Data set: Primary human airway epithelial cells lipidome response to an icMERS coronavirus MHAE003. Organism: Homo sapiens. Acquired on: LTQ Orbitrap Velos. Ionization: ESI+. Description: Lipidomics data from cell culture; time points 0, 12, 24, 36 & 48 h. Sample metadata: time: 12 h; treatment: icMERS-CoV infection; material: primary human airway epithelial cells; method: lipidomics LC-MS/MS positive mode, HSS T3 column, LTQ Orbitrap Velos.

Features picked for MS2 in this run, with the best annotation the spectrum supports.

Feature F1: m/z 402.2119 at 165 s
strong (>30%): 202.1067 [C9H16NO4+]
medium (5-30%): 123.1164 [C9H15+] 103.0387 [C4H7O3+] 133.0855 [C6H13O3+] 162.0756 [C6H12NO4+] 145.0491 [C6H9O4+]
weak (<5%): 228.1223 [C11H18NO4+] 383.3302 95.0852 356.2308 318.1816 131.0700 384.2260 144.1011
Interpretation: C19H32NO8+; most likely C19H31NO8 as [M+H]+. No structure assigned. Likely class: Carboxylic acids and derivatives. Confidence 0.93.
Candidates for C19H31NO8 [M+H]+, with the chance of each: CC1(C)CC(OC(=O)CCC(=O)O)CC(C)(C)N1CCOC(=O)CCC(=O)O (in silico) (0.22); other (0.78)

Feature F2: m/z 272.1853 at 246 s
strong (>30%): 272.1848 [C14H26NO4+ precursor]
medium (5-30%): 255.1588 [C14H23O4+] 123.1167 [C9H15+] 195.1380 [C12H19O2+] 140.1431 167.1060 [C10H15O2+]
weak (<5%): 111.0438 [C6H7O2+] 255.1239 157.1399 156.1380 [C9H18NO+] 164.0753 257.1846 196.1071 173.1909
Interpretation: Ion formula C14H26NO4+; adduct and structure open. Confidence 0.98.

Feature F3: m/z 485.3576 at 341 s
strong (>30%): 485.3566 [C26H49N2O6+ precursor]
medium (5-30%): 102.0911 [C5H12NO+] 302.1953 [C15H28NO5+]
weak (<5%): 184.1689 [C11H22NO+] 128.1066 [C7H14NO+] 123.1165 411.2343 353.1922 424.3051 181.0833 195.0982 279.1562 253.1408 293.1717
Interpretation: C26H49N2O6+; most likely C26H48N2O6 as [M+H]+. No structure assigned. Confidence 0.95.
Candidates for C26H48N2O6 [M+H]+, with the chance of each: CC1(C)CC(OC(=O)CCC(=O)OC2CC(C)(C)N(CCO)C(C)(C)C2)CC(C)(C)N1CCO (0.49); CCON1C(C)(C)CC(OC(=O)CCC(=O)OC2CC(C)(C)N(OCC)C(C)(C)C2)CC1(C)C (0.08); other (0.43)

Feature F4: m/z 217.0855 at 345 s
strong (>30%): 161.0593 [C10H9O2+] 217.0854 [C13H13O3+ precursor] 189.0906 [C12H13O2+]
medium (5-30%): 189.0541 [C11H9O3+] 133.0645 [C9H9O+]
weak (<5%): 161.0958 [C11H13O+] 175.1113 147.0801 159.1165
Interpretation: Ion formula C13H13O3+; adduct and structure open. Confidence 1.00.

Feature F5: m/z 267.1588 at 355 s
strong (>30%): 267.1577 [C15H23O4+ precursor]
medium (5-30%): 169.0857 [C9H13O3+] 123.0802 [C8H11O+] 221.1531 [C14H21O2+] 183.0650 [C9H11O4+] 109.0647 [C7H9O+] 121.1010 [C9H13+] 125.0959 [C8H13O+] 249.1473 [C15H21O3+] 209.1167 [C12H17O3+] 249.1837 203.1425 [C14H19O+] 163.1113 [C11H15O+]
weak (<5%): 139.0750 [C8H11O2+]
Interpretation: Ion formula C15H23O4+; adduct and structure open. Confidence 1.00.

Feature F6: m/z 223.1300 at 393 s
strong (>30%): 223.1326 [C13H19O3+ precursor] 149.0594 [C9H9O2+]
medium (5-30%): 205.1221 [C13H17O2+] 165.1272 [C11H17O+] 149.0958 [C10H13O+] 179.1064 [C11H15O2+] 205.1581 153.0908 [C9H13O2+] 123.0802 [C8H11O+] 163.1478 147.1165 [C11H15+] 99.0440 [C5H7O2+] 187.1479 100.0473
Interpretation: C13H19O3+; most likely C13H18O3 as [M+H]+. No structure assigned. Confidence 0.95.

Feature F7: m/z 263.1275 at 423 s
strong (>30%): 149.0593 [C9H9O2+]
medium (5-30%): 189.0905 [C12H13O2+] 201.1268 [C14H17O+] 263.1271 [C15H19O4+ precursor] 189.1270 [C13H17O+] 217.1216 [C14H17O2+] 235.1321 [C14H19O3+] 121.0281 [C7H5O2+] 177.0904 [C11H13O2+] 113.0595 [C6H9O2+] 245.1529 175.1112 [C12H15O+]
weak (<5%): 217.1582 245.1164 [C15H17O3+]
Interpretation: Ion formula C15H19O4+; adduct and structure open. Confidence 1.00.

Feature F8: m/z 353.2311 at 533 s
strong (>30%): 353.2298 [C20H33O5+ precursor]
medium (5-30%): 109.1010 [C8H13+] 123.1166 [C9H15+] 231.1011 149.0595 [C9H9O2+] 140.1431 95.0855 [C7H11+] 123.0802 [C8H11O+] 151.1477 [C11H19+] 149.1319 [C11H17+] 121.1011 [C9H13+] 335.2560 125.0961 [C8H13O+] 137.0958 [C9H13O+]
Interpretation: Ion formula C20H33O5+; adduct and structure open. Confidence 0.97.

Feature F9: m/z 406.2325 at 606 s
strong (>30%): 322.1754 [C16H24N3O4+] 304.1652 [C16H22N3O3+] 306.1808 [C16H24N3O3+] 406.2318 [C21H32N3O5+ precursor]
medium (5-30%): 222.1233 [C11H16N3O2+] 156.1381 [C9H18NO+] 220.1076 [C11H14N3O2+] 361.2478 185.1169 [C10H17O3+]
weak (<5%): 149.0595 140.1432 388.2216 157.1218 223.1073
Interpretation: C21H32N3O5+; most likely C21H31N3O5 as [M+H]+. No structure assigned. Confidence 0.91.

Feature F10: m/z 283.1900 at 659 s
strong (>30%): 283.1876 [C16H27O4+ precursor] 195.1375 [C12H19O2+] 209.1531 [C13H21O2+] 165.1634 [C12H21+]
medium (5-30%): 233.1532 [C15H21O2+] 109.1010 [C8H13+] 251.1634 [C15H23O3+] 205.1581 [C14H21O+] 163.1478 [C12H19+] 265.1788 [C16H25O3+] 157.0492 [C7H9O4+] 123.1166 [C9H15+] 181.0854 [C10H13O3+] 191.1426 [C13H19O+]
Interpretation: C16H27O4+; most likely C16H26O4 as [M+H]+. No structure assigned. Confidence 0.86.

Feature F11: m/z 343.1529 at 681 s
strong (>30%): 221.0804 [C12H13O4+]
medium (5-30%): 193.0855 [C11H13O3+] 175.0386 [C10H7O3+] 121.0645 [C8H9O+] 343.1559 [C20H23O5+ precursor]
weak (<5%): 193.0491 [C10H9O4+] 149.0957 203.0697 165.0542 149.0594 310.1430 315.1222
Interpretation: C20H23O5+; most likely C20H22O5 as [M+H]+. No structure assigned. Confidence 0.96.

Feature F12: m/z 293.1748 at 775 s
strong (>30%): 293.1736 [C17H25O4+ precursor] 149.0595 [C9H9O2+]
medium (5-30%): 109.1011 [C8H13+]
weak (<5%): 233.1536 [C15H21O2+] 237.1121 [C13H17O4+] 275.1995 121.0281 [C7H5O2+] 265.1791 [C16H25O3+] 123.1167 191.1069 127.1117 149.1326 275.1605 137.0963
Interpretation: Ion formula C17H25O4+; adduct and structure open. Confidence 1.00.

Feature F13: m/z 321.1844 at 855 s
strong (>30%): 119.0852 [C9H11+] 105.0696 [C8H9+]
medium (5-30%): 139.0749 [C8H11O2+] 91.0540 [C7H7+] 157.1007 [C12H13+] 149.0593 [C9H9O2+] 233.1319 [C18H17+]
weak (<5%): 243.1374 [C16H19O2+] 275.1789 [C21H23+] 171.1162 [C13H15+] 201.0905 203.1062 109.1009 225.1264
Interpretation: Ion formula C22H25O2+; adduct and structure open. Confidence 1.00.

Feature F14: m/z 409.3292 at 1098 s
strong (>30%): 373.3094 [C25H41O2+]
medium (5-30%): 345.3141 [C24H41O+] 391.3199 [C25H43O3+] 149.0593 [C9H9O2+] 155.1063 [C9H15O2+] 109.1010 [C8H13+] 123.1166 [C9H15+] 355.2984 [C25H39O+] 137.0956 [C9H13O+] 151.1478 [C11H19+] 179.1425 [C12H19O+] 363.3247 [C24H43O2+] 121.1008 [C9H13+] 261.2204 [C18H29O+]
Interpretation: Ion formula C25H45O4+; adduct and structure open. Confidence 0.95.

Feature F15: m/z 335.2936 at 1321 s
strong (>30%): 335.2935 [C22H39O2+ precursor]
medium (5-30%): 95.0854 [C7H11+] 109.1010 [C8H13+] 123.1166 [C9H15+] 317.2833 [C22H37O+] 137.1322 [C10H17+]
weak (<5%): 121.1010 [C9H13+] 161.1321 [C12H17+] 97.1011 [C7H13+] 135.1166 [C10H15+] 141.1273 [C9H17O+] 151.1479 [C11H19+] 299.2726 [C22H35+] 165.1633 [C12H21+]
Interpretation: Ion formula C22H39O2+; adduct and structure open. Likely class: Fatty Acyls. Confidence 1.00.

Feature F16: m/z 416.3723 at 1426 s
strong (>30%): 297.2783 [C19H37O2+]
medium (5-30%): 416.3717 [C24H50NO4+ precursor] 398.3046
weak (<5%): 359.2686
Interpretation: Ion formula C24H50NO4+; adduct and structure open. Likely class: Fatty Acyls. Confidence 0.92.

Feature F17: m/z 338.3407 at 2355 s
strong (>30%): 338.3408 [C22H44NO+ precursor] 97.1010 [C7H13+] 303.3038 [C22H39+]
medium (5-30%): 135.1165 [C10H15+] 95.0854 [C7H11+] 114.0911 [C6H12NO+] 321.3144 [C22H41O+] 111.1166 [C8H15+] 109.1010 [C8H13+] 149.1321 [C11H17+] 121.1009 [C9H13+] 128.1067 [C7H14NO+] 163.1477 [C12H19+] 100.0755 [C5H10NO+]
Interpretation: C22H44NO+; most likely C22H43NO as [M+H]+. No structure assigned. Likely class: Fatty Acyls. Confidence 0.94.

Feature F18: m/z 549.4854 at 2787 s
strong (>30%): 549.4860 [C35H65O4+ precursor] 95.0854 [C7H11+] 121.1008 [C9H13+]
medium (5-30%): 109.1009 [C8H13+] 135.1164 [C10H15+] 97.1010 [C7H13+] 313.2729 [C19H37O3+] 123.1165 [C9H15+] 219.2101 [C16H27+] 111.0802 [C7H11O+] 137.1321 [C10H17+] 239.2363 [C16H31O+] 149.1321 [C11H17+] 111.1165 [C8H15+]
Interpretation: C35H65O4+; most likely C35H66O5 as [M+H-H2O]+. No structure assigned. Likely class: Glycerolipids. Confidence 0.91.

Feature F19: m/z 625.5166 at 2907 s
strong (>30%): 625.5142 [C41H69O4+ precursor] 95.0854 [C7H11+] 93.0697 [C7H9+] 121.1009 [C9H13+] 107.0854 [C8H11+] 109.1010 [C8H13+] 135.1165 [C10H15+] 91.0541 [C7H7+]
medium (5-30%): 97.1011 [C7H13+] 105.0698 [C8H9+] 177.1633 [C13H21+] 265.2516 [C18H33O+] 149.1318 [C11H17+] 119.0851 [C9H11+]
Interpretation: Ion formula C41H69O4+; adduct and structure open. Likely class: Glycerolipids. Confidence 0.93.

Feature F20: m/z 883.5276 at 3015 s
strong (>30%): 283.0183 [C6H13NaO9P+]
medium (5-30%): 623.4991 601.5172 313.2729 [C19H37O3+]
weak (<5%): 265.0078 286.9896 341.3039 883.5224 [C45H81NaO13P+ precursor] 641.5096 203.0518
Interpretation: C45H81NaO13P+; most likely C45H81O13P as [M+Na]+. No structure assigned. Likely class: Glycerophospholipids. Confidence 0.96.

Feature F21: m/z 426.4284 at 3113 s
strong (>30%): 408.4191 [C27H54NO+] 370.4037 [C24H52NO+]
medium (5-30%): 426.4295 [C27H56NO2+ precursor] 396.4191 [C26H54NO+]
weak (<5%): 104.1069
Interpretation: C27H56NO2+; most likely C27H55NO2 as [M+H]+. No structure assigned. Confidence 0.89.

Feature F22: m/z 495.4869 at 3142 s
strong (>30%): 495.4883 [C31H63N2O2+ precursor] 140.1067 [C8H14NO+]
medium (5-30%): 340.3566 [C22H46NO+] 156.1380 [C9H18NO+] 123.1166 [C9H15+] 138.1274 [C9H16N+] 141.1100 462.4665
weak (<5%): 406.4036 [C27H52NO+] 439.2028 366.3710 [C24H48NO+] 100.0756 [C5H10NO+] 436.4118 [C28H54NO2+] 476.4419
Interpretation: C31H63N2O2+; most likely C31H62N2O2 as [M+H]+. No structure assigned. Confidence 0.91.
Candidates for C31H62N2O2 [M+H]+, with the chance of each: CCCCCCCCCCCCCCCCCCCCCC(=O)NC1CC(C)(C)N(O)C(C)(C)C1 (in silico) (0.22); other (0.78)

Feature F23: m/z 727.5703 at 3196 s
strong (>30%): 544.5052 146.9813 [C2H5NaO4P+]
medium (5-30%): 522.5229 [C34H68NO2+] 668.4970 [C36H72NNaO6P+]
Interpretation: C39H81N2NaO6P+; most likely C39H81N2O6P as [M+Na]+. No structure assigned. Likely class: Sphingolipids. Confidence 0.94.

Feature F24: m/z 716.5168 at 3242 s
strong (>30%): 184.0729 [C5H15NO4P+]
medium (5-30%): 575.5016 [C37H67O4+] 95.0854 [C7H11+] 121.1009 [C9H13+] 135.1165 [C10H15+] 109.1009 [C8H13+] 97.1010 [C7H13+] 237.2206 [C16H29O+] 265.2519 [C18H33O+] 149.1320 [C11H17+]
weak (<5%): 123.1166 [C9H15+] 124.9995 [C2H6O4P+] 280.2628 [C18H34NO+] 111.1166
Interpretation: Ion formula C39H75NO8P+; adduct and structure open. Likely class: Glycerophospholipids. Confidence 1.00.

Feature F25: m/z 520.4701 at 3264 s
strong (>30%): 520.4711 [C33H62NO3+ precursor] 284.3305 [C19H42N+] 502.4602 [C33H60NO2+]
medium (5-30%): 474.4661 [C32H60NO+] 446.3984 [C29H52NO2+] 195.1375 [C12H19O2+]
weak (<5%): 464.4087 [C29H54NO3+] 310.3097 149.1321 418.4020
Interpretation: C33H62NO3+; most likely C33H61NO3 as [M+H]+. No structure assigned. Confidence 0.86.

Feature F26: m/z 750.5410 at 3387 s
strong (>30%): 184.0728 [C5H15NO4P+] 361.2725 [C23H37O3+] 387.2878 [C25H39O3+]
medium (5-30%): 185.0763 390.2755 292.2990 [C20H38N+] 119.0853 [C9H11+] 95.0853 [C7H11+] 91.0540 [C7H7+] 93.0697 [C7H9+] 133.1008 [C10H13+] 203.1785 [C15H23+] 105.0697 [C8H9+] 129.0544 [C6H9O3+]
Interpretation: Ion formula C43H77NO7P+; adduct and structure open. Likely class: Glycerophospholipids. Confidence 0.95.

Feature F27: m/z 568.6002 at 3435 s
strong (>30%): 568.6010 [C37H78NO2+ precursor]
medium (5-30%): 296.3305 [C20H42N+] 312.3255 [C20H42NO+] 550.5908 [C37H76NO+]
weak (<5%): 311.3131 297.3339 549.5787 310.3099 [C20H40NO+] 300.3252 [C19H42NO+] 268.2995 [C18H38N+] 340.3566 [C22H46NO+] 532.5817 [C37H74N+] 298.3107 [C19H40NO+] 240.2681 [C16H34N+]
Interpretation: C37H78NO2+; most likely C37H77NO2 as [M+H]+. No structure assigned. Confidence 0.86.
Candidates for C37H77NO2 [M+H]+, with the chance of each: 1-[2-hydroxyoctadecyl(methyl)amino]octadecan-2-ol, CCCCCCCCCCCCCCCCC(O)CN(C)CC(O)CCCCCCCCCCCCCCCC (0.41); CCCCCCCCCCCCCCCCCC[N+](C)([O-])CC(O)CCCCCCCCCCCCCCCC (in silico) (0.06); other (0.53)

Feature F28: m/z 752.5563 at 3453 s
strong (>30%): 363.2885 [C23H39O3+]
medium (5-30%): 365.3039 [C23H41O3+] 390.2755 95.0853 [C7H11+] 292.2993 [C20H38N+] 337.2726 [C21H37O3+] 109.1009 [C8H13+]
weak (<5%): 388.2599 93.0698 121.1008 107.0853 135.1164 123.1165 391.3200
Interpretation: Ion formula C43H79NO7P+; adduct and structure open. Likely class: Glycerophospholipids. Confidence 0.99.

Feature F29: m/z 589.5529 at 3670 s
strong (>30%): 95.0853 [C7H11+] 307.2987 [C21H39O+] 121.1007 [C9H13+] 279.2671 [C19H35O+] 109.1009 [C8H13+] 97.1009 [C7H13+] 135.1162 [C10H15+] 97.0645 [C6H9O+] 123.1163 [C9H15+] 93.0697 [C7H9+] 250.2517 107.0852 [C8H11+] 533.4476
medium (5-30%): 149.1321 [C11H17+]
Interpretation: Ion formula C39H73O3+; adduct and structure open. Confidence 0.99.

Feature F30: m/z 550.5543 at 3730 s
strong (>30%): 284.2941 [C18H38NO+] 494.4185 493.4156 532.5396 109.1009 [C8H13+]
medium (5-30%): 95.0854 [C7H11+] 296.3313 [C20H42N+] 123.1166 [C9H15+] 97.1009 [C7H13+] 267.2675 [C18H35O+] 310.3453 [C21H44N+] 256.2621 [C16H34NO+] 111.1167 [C8H15+] 294.3150 [C20H40N+]
Interpretation: Ion formula C36H72NO2+; adduct and structure open. Confidence 0.99.
